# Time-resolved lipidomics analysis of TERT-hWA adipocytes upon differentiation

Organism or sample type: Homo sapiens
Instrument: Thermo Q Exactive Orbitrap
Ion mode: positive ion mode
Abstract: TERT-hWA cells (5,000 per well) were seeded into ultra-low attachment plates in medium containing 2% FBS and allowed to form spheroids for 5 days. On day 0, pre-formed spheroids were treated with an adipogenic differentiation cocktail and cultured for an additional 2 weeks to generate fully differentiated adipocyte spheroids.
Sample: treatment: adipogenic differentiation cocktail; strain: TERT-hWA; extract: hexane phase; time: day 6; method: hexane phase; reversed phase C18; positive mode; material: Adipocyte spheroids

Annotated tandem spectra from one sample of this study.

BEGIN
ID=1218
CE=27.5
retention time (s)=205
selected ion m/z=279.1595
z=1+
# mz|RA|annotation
149.0237|100|C8H5O3+ (C8H18O lost)
57.0708|21|C4H9+
209.0812|18|C11H13O4+ (C5H10 lost)
80.9486|18|
191.0707|15|C11H11O3+ (C5H12O lost)
167.0343|6|C8H7O4+ (C8H16 lost)
87.0447|3|
90.9773|3|
101.0602|2|
164.9211|2|
END
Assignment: Likely formula C16H22O4 ([M+H]+, ion C16H23O4+). Class: Benzene and substituted derivatives.
Candidates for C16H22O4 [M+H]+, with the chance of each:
- 6% 2-O-pentan-2-yl 1-O-propyl benzene-1,2-dicarboxylate, CCCOC(=O)c1ccccc1C(=O)OC(C)CCC
- 4% Dibutyl phthalate, CCCCOC(=O)c1ccccc1C(=O)OCCCC
- 3% Diisobutyl phthalate, CC(C)COC(=O)c1ccccc1C(=O)OCC(C)C
- 87% not listed

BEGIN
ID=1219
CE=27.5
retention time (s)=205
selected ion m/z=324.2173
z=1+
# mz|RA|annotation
149.0236|100|C8H5O3+ (C10H25NO lost)
209.0814|30|C11H13O4+ (C7H17N lost)
57.0707|24|C4H9+
97.0086|22|
101.0602|21|C5H9O2+
97.0053|19|
180.8949|18|
87.0448|16|C4H7O2+
80.9486|16|
115.0757|13|C6H11O2+
END
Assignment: Ion formula C18H30NO4+; adduct and structure open.
Candidates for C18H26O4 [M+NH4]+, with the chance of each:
- 11% 2-O-heptyl 1-O-propyl benzene-1,2-dicarboxylate, CCCCCCCOC(=O)c1ccccc1C(=O)OCCC
- 5% 4-O-heptyl 1-O-propyl benzene-1,4-dicarboxylate, CCCCCCCOC(=O)c1ccc(C(=O)OCCC)cc1
- 4% CCCOC(=O)c1ccccc1C(=O)OC(C(C)C)C(C)C
- 80% not listed

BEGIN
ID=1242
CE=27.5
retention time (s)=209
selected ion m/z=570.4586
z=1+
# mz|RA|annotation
89.0604|100|C4H9O2+
133.0863|84|C6H13O3+
177.1127|24|C8H17O4+
97.0061|17|
97.0092|12|
149.1174|11|C7H17O3+
371.2275|9|
266.9316|8|
80.9484|7|
339.0273|7|
END
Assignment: Likely formula C29H60O9 ([M+NH4]+, ion C29H64NO9+). Class: Organooxygen compounds.
Candidates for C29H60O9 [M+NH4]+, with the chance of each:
- 26% CCCCCCCCCCCC(C)OCCOCCOCCOCCOCCOCCOCCOCCO
- 14% CCCCCCCCCCCCCOCCOCCOCCOCCOCCOCCOCCOCCO
- 4% CCCCCCCCCCC(CC)OCCOCCOCCOCCOCCOCCOCCOCCO (in silico)
- 3% CCCCCCC(CCCCCC)OCCOCCOCCOCCOCCOCCOCCOCCO (in silico)
- 53% not listed

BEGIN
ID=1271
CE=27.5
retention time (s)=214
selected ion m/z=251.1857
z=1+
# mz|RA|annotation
59.0500|100|C3H7O+ (C9H20O4 lost)
98.9848|32|
101.0967|30|C6H13O+ (C6H14O4 lost)
117.0915|20|C6H13O2+ (C6H14O3 lost)
159.0419|10|
57.0344|8|C3H5O+ (C9H22O4 lost)
153.0700|8|
89.0604|7|C4H9O2+ (C8H18O3 lost)
83.0863|7|C6H11+ (C6H16O5 lost)
233.0366|7|
END
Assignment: Likely formula C12H26O5 ([M+H]+, ion C12H27O5+). Class: Organooxygen compounds.
Candidates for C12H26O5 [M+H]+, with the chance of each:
- 31% Tetrapropylene glycol, CC(O)COC(C)COC(C)COC(C)CO
- 6% 1-[2-[2-(2-hydroxypropoxy)propoxy]propoxy]propan-2-ol, CC(O)COCC(C)OCC(C)OCC(C)O
- 5% 3-[3-[3-(3-hydroxypropoxy)propoxy]propoxy]propan-1-ol, OCCCOCCCOCCCOCCCO
- 3% CC(O)COC(C)COCC(C)OCC(C)O
- 55% not listed

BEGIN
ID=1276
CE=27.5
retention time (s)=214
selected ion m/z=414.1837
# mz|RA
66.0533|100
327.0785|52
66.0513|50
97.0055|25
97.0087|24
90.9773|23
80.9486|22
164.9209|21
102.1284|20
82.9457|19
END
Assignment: Unassigned.

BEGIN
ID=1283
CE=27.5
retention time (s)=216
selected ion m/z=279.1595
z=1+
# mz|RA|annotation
149.0237|100|C8H5O3+ (C8H18O lost)
57.0708|22|C4H9+
209.0813|21|C11H13O4+ (C5H10 lost)
80.9486|17|
191.0707|15|C11H11O3+ (C5H12O lost)
167.0342|6|C8H7O4+ (C8H16 lost)
101.0603|3|
87.0449|3|
164.9209|2|
END
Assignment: Likely formula C16H22O4 ([M+H]+, ion C16H23O4+). Class: Benzene and substituted derivatives.
Candidates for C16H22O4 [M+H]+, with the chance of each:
- 6% 2-O-pentan-2-yl 1-O-propyl benzene-1,2-dicarboxylate, CCCOC(=O)c1ccccc1C(=O)OC(C)CCC
- 4% Dibutyl phthalate, CCCCOC(=O)c1ccccc1C(=O)OCCCC
- 3% Diisobutyl phthalate, CC(C)COC(=O)c1ccccc1C(=O)OCC(C)C
- 87% not listed

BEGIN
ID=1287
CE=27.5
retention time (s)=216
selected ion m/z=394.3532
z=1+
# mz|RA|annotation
89.0604|100|
195.1232|93|C8H19O5+ (C13H29N lost)
133.0863|71|
66.0848|39|
163.0970|31|C7H15O4+
80.9485|24|
151.0970|19|C6H15O4+
87.0447|17|C4H7O2+
97.0069|14|
66.0829|14|
END
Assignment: Likely formula C21H44O5 ([M+NH4]+, ion C21H48NO5+). Class: Organooxygen compounds.
Candidates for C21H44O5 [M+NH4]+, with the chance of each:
- 13% 2-[2-[2-(2-tridecoxyethoxy)ethoxy]ethoxy]ethanol, CCCCCCCCCCCCCOCCOCCOCCOCCO
- 6% 2-[2-[2-(2-tridecan-7-yloxyethoxy)ethoxy]ethoxy]ethanol, CCCCCCC(CCCCCC)OCCOCCOCCOCCO
- 4% CCCCCCCCCCCC(C)OCCOCCOCCOCCO (in silico)
- 77% not listed

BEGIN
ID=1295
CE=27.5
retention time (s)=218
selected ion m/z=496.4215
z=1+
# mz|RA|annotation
89.0604|100|
133.0863|86|
164.9210|24|
177.1126|20|
283.1751|20|
97.0059|13|
97.0088|12|
107.0707|12|C4H11O3+
232.9085|11|
424.4849|9|
END
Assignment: Likely formula C26H54O7 ([M+NH4]+, ion C26H58NO7+).
Candidates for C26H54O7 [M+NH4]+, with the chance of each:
- 30% 3,6,9,12,15,18-Hexaoxadotriacontan-1-ol, CCCCCCCCCCCCCCOCCOCCOCCOCCOCCOCCO
- 5% CCCCCCCCCCCCC(C)OCCOCCOCCOCCOCCOCCO (in silico)
- 65% not listed

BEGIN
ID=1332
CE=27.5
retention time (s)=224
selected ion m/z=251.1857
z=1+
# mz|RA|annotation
59.0500|100|C3H7O+ (C9H20O4 lost)
98.9848|29|
101.0967|26|C6H13O+ (C6H14O4 lost)
117.0915|23|C6H13O2+ (C6H14O3 lost)
159.0421|8|
153.0702|8|
233.0361|7|
57.0344|7|C3H5O+ (C9H22O4 lost)
119.1071|5|C6H15O2+ (C6H12O3 lost)
97.0069|5|
END
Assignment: Likely formula C12H26O5 ([M+H]+, ion C12H27O5+). Class: Organooxygen compounds.
Candidates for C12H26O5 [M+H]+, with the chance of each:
- 31% Tetrapropylene glycol, CC(O)COC(C)COC(C)COC(C)CO
- 6% 1-[2-[2-(2-hydroxypropoxy)propoxy]propoxy]propan-2-ol, CC(O)COCC(C)OCC(C)OCC(C)O
- 5% 3-[3-[3-(3-hydroxypropoxy)propoxy]propoxy]propan-1-ol, OCCCOCCCOCCCOCCCO
- 3% CC(O)COC(C)COCC(C)OCC(C)O
- 55% not listed

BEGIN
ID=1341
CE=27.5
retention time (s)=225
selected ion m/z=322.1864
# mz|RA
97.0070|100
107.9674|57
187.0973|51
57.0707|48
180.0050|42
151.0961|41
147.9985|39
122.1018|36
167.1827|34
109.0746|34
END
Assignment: Unknown.

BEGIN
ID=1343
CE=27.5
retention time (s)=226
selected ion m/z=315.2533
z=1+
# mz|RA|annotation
203.1281|100|C10H19O4+ (C8H16 lost)
129.0550|93|C6H9O3+ (C12H26O lost)
139.1119|74|C9H15O+ (C9H20O3 lost)
80.9485|66|
147.0655|43|C6H11O4+ (C12H24 lost)
101.0603|41|C5H9O2+
97.0068|39|
121.1016|31|C9H13+ (C9H22O4 lost)
111.0446|29|C6H7O2+
57.0708|25|C4H9+
END
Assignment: Likely formula C18H34O4 ([M+H]+, ion C18H35O4+). Class: Fatty Acyls.
Candidates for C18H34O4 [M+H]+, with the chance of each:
- 25% Dibutyl sebacate, CCCCOC(=O)CCCCCCCCC(=O)OCCCC
- 4% bis(2-methylpropyl) decanedioate, CC(C)COC(=O)CCCCCCCCC(=O)OCC(C)C
- 4% 10-octoxy-10-oxodecanoic acid, CCCCCCCCOC(=O)CCCCCCCCC(=O)O
- 67% not listed

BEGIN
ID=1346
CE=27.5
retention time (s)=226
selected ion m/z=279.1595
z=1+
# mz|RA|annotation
149.0236|100|C8H5O3+ (C8H18O lost)
209.0812|20|C11H13O4+ (C5H10 lost)
57.0708|20|C4H9+
80.9486|15|
191.0706|14|C11H11O3+ (C5H12O lost)
66.0554|5|
167.0343|5|C8H7O4+ (C8H16 lost)
101.0602|3|
164.9211|2|
97.0073|2|
END
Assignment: Likely formula C16H22O4 ([M+H]+, ion C16H23O4+). Class: Benzene and substituted derivatives.
Candidates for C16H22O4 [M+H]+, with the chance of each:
- 6% 2-O-pentan-2-yl 1-O-propyl benzene-1,2-dicarboxylate, CCCOC(=O)c1ccccc1C(=O)OC(C)CCC
- 4% Dibutyl phthalate, CCCCOC(=O)c1ccccc1C(=O)OCCCC
- 3% Diisobutyl phthalate, CC(C)COC(=O)c1ccccc1C(=O)OCC(C)C
- 87% not listed

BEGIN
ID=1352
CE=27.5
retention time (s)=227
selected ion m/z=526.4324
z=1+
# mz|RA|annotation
133.0863|100|
89.0604|88|
177.1124|21|
97.0077|12|
327.2019|11|C14H31O8+ (C13H29N lost)
107.0710|9|C4H11O3+
80.9486|8|
149.1176|6|C7H17O3+
164.9212|6|
216.9234|5|
END
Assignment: Likely formula C27H56O8 ([M+NH4]+, ion C27H60NO8+). Class: Organooxygen compounds.
Candidates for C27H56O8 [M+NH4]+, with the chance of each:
- 27% CCCCCCCCCCCCCOCCOCCOCCOCCOCCOCCOCCO
- 7% CC(C)CCCCCCCCCCOCCOCCOCCOCCOCCOCCOCCO
- 4% CCCCCCCCCCCC(C)OCCOCCOCCOCCOCCOCCOCCO (in silico)
- 62% not listed

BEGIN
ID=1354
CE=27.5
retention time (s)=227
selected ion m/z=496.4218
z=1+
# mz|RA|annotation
89.0604|100|
133.0863|89|
283.1763|38|C12H27O7+
177.1126|31|
97.0085|31|
87.0448|17|C4H7O2+
164.9210|16|
232.9082|14|
292.8645|11|
239.1500|11|C10H23O6+
END
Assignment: Likely formula C26H54O7 ([M+NH4]+, ion C26H58NO7+).
Candidates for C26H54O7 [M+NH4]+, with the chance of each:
- 30% 3,6,9,12,15,18-Hexaoxadotriacontan-1-ol, CCCCCCCCCCCCCCOCCOCCOCCOCCOCCOCCO
- 5% CCCCCCCCCCCCC(C)OCCOCCOCCOCCOCCOCCO (in silico)
- 65% not listed

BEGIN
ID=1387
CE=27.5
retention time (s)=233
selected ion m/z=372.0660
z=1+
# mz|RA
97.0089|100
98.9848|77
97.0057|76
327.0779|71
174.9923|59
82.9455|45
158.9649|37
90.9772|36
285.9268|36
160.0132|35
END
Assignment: No confident match or formula.

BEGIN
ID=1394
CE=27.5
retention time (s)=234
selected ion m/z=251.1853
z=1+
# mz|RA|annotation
59.0500|100|C3H7O+ (C9H20O4 lost)
101.0967|32|C6H13O+ (C6H14O4 lost)
98.9847|28|
117.0915|22|C6H13O2+ (C6H14O3 lost)
57.0344|10|C3H5O+ (C9H22O4 lost)
153.0702|9|
83.0863|7|C6H11+ (C6H16O5 lost)
159.0420|7|
95.0497|6|C6H7O+ (C6H20O4 lost)
233.0367|6|
END
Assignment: Likely formula C12H26O5 ([M+H]+, ion C12H27O5+). Class: Organooxygen compounds.
Candidates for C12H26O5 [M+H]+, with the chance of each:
- 31% Tetrapropylene glycol, CC(O)COC(C)COC(C)COC(C)CO
- 6% 1-[2-[2-(2-hydroxypropoxy)propoxy]propoxy]propan-2-ol, CC(O)COCC(C)OCC(C)OCC(C)O
- 5% 3-[3-[3-(3-hydroxypropoxy)propoxy]propoxy]propan-1-ol, OCCCOCCCOCCCOCCCO
- 3% CC(O)COC(C)COCC(C)OCC(C)O
- 55% not listed

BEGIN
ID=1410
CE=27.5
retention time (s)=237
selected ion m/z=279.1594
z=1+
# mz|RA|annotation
149.0237|100|C8H5O3+ (C8H18O lost)
57.0708|23|C4H9+
209.0812|21|C11H13O4+ (C5H10 lost)
191.0706|15|C11H11O3+ (C5H12O lost)
80.9486|14|
167.0342|6|C8H7O4+ (C8H16 lost)
101.0603|3|
90.9774|3|
87.0447|2|
164.9210|2|
END
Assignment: Likely formula C16H22O4 ([M+H]+, ion C16H23O4+). Class: Benzene and substituted derivatives.
Candidates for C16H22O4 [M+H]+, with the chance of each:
- 6% 2-O-pentan-2-yl 1-O-propyl benzene-1,2-dicarboxylate, CCCOC(=O)c1ccccc1C(=O)OC(C)CCC
- 4% Dibutyl phthalate, CCCCOC(=O)c1ccccc1C(=O)OCCCC
- 3% Diisobutyl phthalate, CC(C)COC(=O)c1ccccc1C(=O)OCC(C)C
- 87% not listed

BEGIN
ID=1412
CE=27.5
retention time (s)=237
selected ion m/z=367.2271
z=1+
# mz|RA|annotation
367.2274|100|C24H31O3+ precursor
57.0708|29|C4H9+
349.2167|17|C24H29O2+ (H2O lost)
237.0914|14|C16H13O2+ (C8H18O lost)
293.1541|13|C20H21O2+ (C4H10O lost)
255.1021|8|C16H15O3+ (C8H16 lost)
311.1648|5|C20H23O3+ (C4H8 lost)
65.9064|5|
283.1696|4|C19H23O2+ (C5H8O lost)
227.1071|4|C15H15O2+ (C9H16O lost)
END
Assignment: Ion formula C24H31O3+; adduct and structure open.

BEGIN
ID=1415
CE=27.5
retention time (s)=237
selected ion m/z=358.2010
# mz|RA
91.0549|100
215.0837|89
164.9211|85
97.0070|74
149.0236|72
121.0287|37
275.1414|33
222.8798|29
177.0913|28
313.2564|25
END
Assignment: Unassigned.

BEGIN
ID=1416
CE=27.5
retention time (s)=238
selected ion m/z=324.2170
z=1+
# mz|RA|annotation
149.0238|100|C8H5O3+ (C10H25NO lost)
97.0073|51|
57.0707|28|C4H9+
101.0603|24|C5H9O2+
87.0447|22|C4H7O2+
209.0812|21|C11H13O4+ (C7H17N lost)
59.0499|18|C3H7O+
115.0758|18|C6H11O2+
80.9485|17|
151.0702|15|
END
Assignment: Ion formula C18H30NO4+; adduct and structure open.
Candidates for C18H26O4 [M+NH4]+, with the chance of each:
- 11% 2-O-heptyl 1-O-propyl benzene-1,2-dicarboxylate, CCCCCCCOC(=O)c1ccccc1C(=O)OCCC
- 5% 4-O-heptyl 1-O-propyl benzene-1,4-dicarboxylate, CCCCCCCOC(=O)c1ccc(C(=O)OCCC)cc1
- 4% CCCOC(=O)c1ccccc1C(=O)OC(C(C)C)C(C)C
- 80% not listed

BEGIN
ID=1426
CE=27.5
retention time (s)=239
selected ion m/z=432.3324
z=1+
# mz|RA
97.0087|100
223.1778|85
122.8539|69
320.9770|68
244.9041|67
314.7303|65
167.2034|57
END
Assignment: Not annotated.

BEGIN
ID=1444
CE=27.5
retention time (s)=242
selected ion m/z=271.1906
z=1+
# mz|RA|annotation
71.0863|100|C5H11+
99.0810|97|C6H11O+ (C9H16O3 lost)
117.0915|35|C6H13O2+ (C9H14O2 lost)
271.1909|21|C15H27O4+ precursor
177.1489|5|C9H21O3+ (C6H6O lost)
159.1383|4|C9H19O2+ (C6H8O2 lost)
159.0209|2|
END
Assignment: Ion formula C15H27O4+; adduct and structure open.

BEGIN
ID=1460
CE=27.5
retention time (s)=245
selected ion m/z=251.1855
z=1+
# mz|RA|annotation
59.0500|100|C3H7O+ (C9H20O4 lost)
101.0967|29|C6H13O+ (C6H14O4 lost)
98.9848|28|
117.0915|20|C6H13O2+ (C6H14O3 lost)
153.0700|9|
57.0345|8|C3H5O+ (C9H22O4 lost)
159.0419|7|
97.0083|6|
83.0862|5|C6H11+ (C6H16O5 lost)
95.0497|5|C6H7O+ (C6H20O4 lost)
END
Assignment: Likely formula C12H26O5 ([M+H]+, ion C12H27O5+). Class: Organooxygen compounds.
Candidates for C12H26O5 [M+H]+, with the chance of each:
- 31% Tetrapropylene glycol, CC(O)COC(C)COC(C)COC(C)CO
- 6% 1-[2-[2-(2-hydroxypropoxy)propoxy]propoxy]propan-2-ol, CC(O)COCC(C)OCC(C)OCC(C)O
- 5% 3-[3-[3-(3-hydroxypropoxy)propoxy]propoxy]propan-1-ol, OCCCOCCCOCCCOCCCO
- 3% CC(O)COC(C)COCC(C)OCC(C)O
- 55% not listed

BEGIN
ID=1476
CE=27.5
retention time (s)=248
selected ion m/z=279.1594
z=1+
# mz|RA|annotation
149.0237|100|C8H5O3+ (C8H18O lost)
57.0708|21|C4H9+
209.0813|20|C11H13O4+ (C5H10 lost)
191.0706|16|C11H11O3+ (C5H12O lost)
80.9486|15|
167.0342|5|C8H7O4+ (C8H16 lost)
87.0447|3|
101.0603|3|
164.9209|2|
90.9773|2|
END
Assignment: Likely formula C16H22O4 ([M+H]+, ion C16H23O4+). Class: Benzene and substituted derivatives.
Candidates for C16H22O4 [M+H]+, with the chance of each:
- 6% 2-O-pentan-2-yl 1-O-propyl benzene-1,2-dicarboxylate, CCCOC(=O)c1ccccc1C(=O)OC(C)CCC
- 4% Dibutyl phthalate, CCCCOC(=O)c1ccccc1C(=O)OCCCC
- 3% Diisobutyl phthalate, CC(C)COC(=O)c1ccccc1C(=O)OCC(C)C
- 87% not listed

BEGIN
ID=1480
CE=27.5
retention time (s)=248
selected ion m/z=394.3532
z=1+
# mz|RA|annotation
89.0604|100|
195.1231|89|C8H19O5+ (C13H29N lost)
133.0862|73|
80.9485|24|
107.0708|20|C4H11O3+
177.1124|15|
151.0967|14|C6H15O4+
97.0063|9|
57.0708|7|C4H9+
85.1018|7|C6H13+
END
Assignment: Likely formula C21H44O5 ([M+NH4]+, ion C21H48NO5+). Class: Organooxygen compounds.
Candidates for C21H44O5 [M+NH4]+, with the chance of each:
- 13% 2-[2-[2-(2-tridecoxyethoxy)ethoxy]ethoxy]ethanol, CCCCCCCCCCCCCOCCOCCOCCOCCO
- 6% 2-[2-[2-(2-tridecan-7-yloxyethoxy)ethoxy]ethoxy]ethanol, CCCCCCC(CCCCCC)OCCOCCOCCOCCO
- 4% CCCCCCCCCCCC(C)OCCOCCOCCOCCO (in silico)
- 77% not listed

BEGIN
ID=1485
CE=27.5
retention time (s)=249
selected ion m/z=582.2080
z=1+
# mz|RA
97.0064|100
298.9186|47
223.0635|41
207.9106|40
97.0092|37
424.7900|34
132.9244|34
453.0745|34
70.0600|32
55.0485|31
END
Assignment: Unknown.

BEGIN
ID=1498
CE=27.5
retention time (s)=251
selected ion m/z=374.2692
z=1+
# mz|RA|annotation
301.1804|100|C19H25O3+ (C4H11N lost)
65.9132|94|
245.1177|86|C15H17O3+ (C8H19N lost)
177.0914|38|C11H13O2+ (C12H23NO lost)
97.0077|30|
164.9210|27|
98.9848|26|
121.0288|21|C7H5O2+
174.9928|15|
90.9771|11|
END
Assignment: Ion formula C23H36NO3+; adduct and structure open.

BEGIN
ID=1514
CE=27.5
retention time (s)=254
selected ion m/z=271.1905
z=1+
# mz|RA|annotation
71.0864|100|C5H11+
99.0810|91|C6H11O+ (C9H16O3 lost)
117.0915|29|C6H13O2+ (C9H14O2 lost)
271.1911|19|C15H27O4+ precursor
159.0209|15|
177.1487|6|C9H21O3+ (C6H6O lost)
57.0708|5|C4H9+
135.0031|4|
219.0782|4|
159.1385|4|
END
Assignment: Ion formula C15H27O4+; adduct and structure open.
Candidates, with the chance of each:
- 12% 2,3-dihexanoyl-glycerol, CCCCCC(=O)OCC(CO)OC(=O)CCCCC as [M+H-H2O]+
- 9% 3-hexanoyloxyprop-2-enyl hexanoate, CCCCCC(=O)OC=CCOC(=O)CCCCC as [M+H]+
- 79% not listed

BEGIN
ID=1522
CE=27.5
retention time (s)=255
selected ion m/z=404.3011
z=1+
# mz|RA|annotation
271.1908|100|C15H27O4+ (C6H15NO2 lost)
99.0810|51|C6H11O+
71.0863|24|C5H11+
117.0914|17|C6H13O2+
177.1489|2|
80.9485|2|
END
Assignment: Ion formula C21H42NO6+; adduct and structure open.

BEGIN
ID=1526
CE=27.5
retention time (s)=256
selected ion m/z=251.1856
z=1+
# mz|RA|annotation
59.0500|100|C3H7O+ (C9H20O4 lost)
98.9848|36|
101.0966|33|C6H13O+ (C6H14O4 lost)
117.0915|25|C6H13O2+ (C6H14O3 lost)
159.0419|11|
153.0703|10|
57.0344|8|C3H5O+ (C9H22O4 lost)
233.0370|6|
89.0603|5|C4H9O2+ (C8H18O3 lost)
119.1069|4|
END
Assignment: Likely formula C12H26O5 ([M+H]+, ion C12H27O5+). Class: Organooxygen compounds.
Candidates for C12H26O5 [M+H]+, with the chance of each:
- 31% Tetrapropylene glycol, CC(O)COC(C)COC(C)COC(C)CO
- 6% 1-[2-[2-(2-hydroxypropoxy)propoxy]propoxy]propan-2-ol, CC(O)COCC(C)OCC(C)OCC(C)O
- 5% 3-[3-[3-(3-hydroxypropoxy)propoxy]propoxy]propan-1-ol, OCCCOCCCOCCCOCCCO
- 3% CC(O)COC(C)COCC(C)OCC(C)O
- 55% not listed

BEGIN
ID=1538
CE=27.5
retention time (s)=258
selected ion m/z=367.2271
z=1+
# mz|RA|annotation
349.2169|100|C24H29O2+ (H2O lost)
57.0708|58|C4H9+
367.2277|46|C24H31O3+ precursor
293.1542|35|C20H21O2+ (C4H10O lost)
237.0915|32|C16H13O2+ (C8H18O lost)
255.1020|21|C16H15O3+ (C8H16 lost)
311.1646|12|C20H23O3+ (C4H8 lost)
339.2322|5|C23H31O2+ (CO lost)
283.1703|5|C19H23O2+ (C5H8O lost)
269.1541|3|
END
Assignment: Ion formula C24H31O3+; adduct and structure open.

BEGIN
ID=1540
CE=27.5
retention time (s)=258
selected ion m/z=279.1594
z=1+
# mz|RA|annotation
149.0237|100|C8H5O3+ (C8H18O lost)
209.0812|22|C11H13O4+ (C5H10 lost)
57.0708|19|C4H9+
191.0707|15|C11H11O3+ (C5H12O lost)
80.9486|13|
167.0341|6|C8H7O4+ (C8H16 lost)
101.0603|3|
87.0447|2|
164.9208|2|
END
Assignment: Likely formula C16H22O4 ([M+H]+, ion C16H23O4+). Class: Benzene and substituted derivatives.
Candidates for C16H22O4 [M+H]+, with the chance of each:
- 6% 2-O-pentan-2-yl 1-O-propyl benzene-1,2-dicarboxylate, CCCOC(=O)c1ccccc1C(=O)OC(C)CCC
- 4% Dibutyl phthalate, CCCCOC(=O)c1ccccc1C(=O)OCCCC
- 3% Diisobutyl phthalate, CC(C)COC(=O)c1ccccc1C(=O)OCC(C)C
- 87% not listed

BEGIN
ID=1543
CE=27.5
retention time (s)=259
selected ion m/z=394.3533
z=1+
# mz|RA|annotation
195.1232|100|C8H19O5+ (C13H29N lost)
89.0604|78|
133.0864|58|
80.9486|19|
97.0084|17|
149.1178|14|C7H17O3+
107.0709|14|C4H11O3+
177.1126|11|
151.0971|11|C6H15O4+
57.0708|8|C4H9+
END
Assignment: Likely formula C21H44O5 ([M+NH4]+, ion C21H48NO5+). Class: Organooxygen compounds.
Candidates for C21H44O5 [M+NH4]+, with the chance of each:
- 13% 2-[2-[2-(2-tridecoxyethoxy)ethoxy]ethoxy]ethanol, CCCCCCCCCCCCCOCCOCCOCCOCCO
- 6% 2-[2-[2-(2-tridecan-7-yloxyethoxy)ethoxy]ethoxy]ethanol, CCCCCCC(CCCCCC)OCCOCCOCCOCCO
- 4% CCCCCCCCCCCC(C)OCCOCCOCCOCCO (in silico)
- 77% not listed

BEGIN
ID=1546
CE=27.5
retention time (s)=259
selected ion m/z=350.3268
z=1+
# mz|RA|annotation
151.0968|100|C6H15O4+ (C13H29N lost)
89.0603|82|
164.9208|42|
97.0062|25|
133.0864|20|
107.0708|17|C4H11O3+
80.9486|16|
57.0708|13|C4H9+
222.8797|11|
90.9773|11|
END
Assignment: Likely formula C19H40O4 ([M+NH4]+, ion C19H44NO4+). Class: Organooxygen compounds.
Candidates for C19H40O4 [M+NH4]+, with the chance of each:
- 49% 2-[2-(2-tridecoxyethoxy)ethoxy]ethanol, CCCCCCCCCCCCCOCCOCCOCCO
- 5% 2-[2-(2-tridecan-2-yloxyethoxy)ethoxy]ethanol, CCCCCCCCCCCC(C)OCCOCCOCCO
- 46% not listed

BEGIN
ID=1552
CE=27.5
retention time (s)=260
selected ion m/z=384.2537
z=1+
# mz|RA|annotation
102.0920|100|
338.3421|44|
367.2280|40|C24H31O3+ (NH3 lost)
349.2173|40|C24H29O2+ (H2O + NH3 lost)
57.0708|31|C4H9+
80.9485|29|
97.0085|26|
97.1018|26|C7H13+
164.9208|23|
71.0864|20|C5H11+
END
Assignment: Ion formula C24H34NO3+; adduct and structure open.

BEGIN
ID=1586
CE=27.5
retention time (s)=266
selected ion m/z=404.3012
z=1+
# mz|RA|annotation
271.1909|100|C15H27O4+ (C6H15NO2 lost)
99.0811|56|C6H11O+
71.0863|23|C5H11+
117.0915|17|C6H13O2+
177.1487|4|
80.9486|4|
90.9772|2|
164.9210|2|
97.0078|2|
END
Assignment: Ion formula C21H42NO6+; adduct and structure open.

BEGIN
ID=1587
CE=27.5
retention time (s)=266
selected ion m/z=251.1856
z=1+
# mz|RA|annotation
59.0500|100|C3H7O+ (C9H20O4 lost)
98.9848|33|
101.0967|32|C6H13O+ (C6H14O4 lost)
117.0915|24|C6H13O2+ (C6H14O3 lost)
159.0419|12|
66.0598|11|
57.0344|8|C3H5O+ (C9H22O4 lost)
233.0362|7|
153.0703|5|
66.0579|5|
END
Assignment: Likely formula C12H26O5 ([M+H]+, ion C12H27O5+). Class: Organooxygen compounds.
Candidates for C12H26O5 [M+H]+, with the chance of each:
- 31% Tetrapropylene glycol, CC(O)COC(C)COC(C)COC(C)CO
- 6% 1-[2-[2-(2-hydroxypropoxy)propoxy]propoxy]propan-2-ol, CC(O)COCC(C)OCC(C)OCC(C)O
- 5% 3-[3-[3-(3-hydroxypropoxy)propoxy]propoxy]propan-1-ol, OCCCOCCCOCCCOCCCO
- 3% CC(O)COC(C)COCC(C)OCC(C)O
- 55% not listed

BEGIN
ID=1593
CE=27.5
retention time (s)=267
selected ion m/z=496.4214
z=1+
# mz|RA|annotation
89.0604|100|
133.0863|82|
283.1757|31|C12H27O7+
177.1124|26|
149.1175|20|C7H17O3+
97.0067|16|
292.8644|12|
232.9081|11|
164.9208|10|
107.0712|9|C4H11O3+
END
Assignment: Likely formula C26H54O7 ([M+NH4]+, ion C26H58NO7+).
Candidates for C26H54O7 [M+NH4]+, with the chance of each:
- 30% 3,6,9,12,15,18-Hexaoxadotriacontan-1-ol, CCCCCCCCCCCCCCOCCOCCOCCOCCOCCOCCO
- 5% CCCCCCCCCCCCC(C)OCCOCCOCCOCCOCCOCCO (in silico)
- 65% not listed
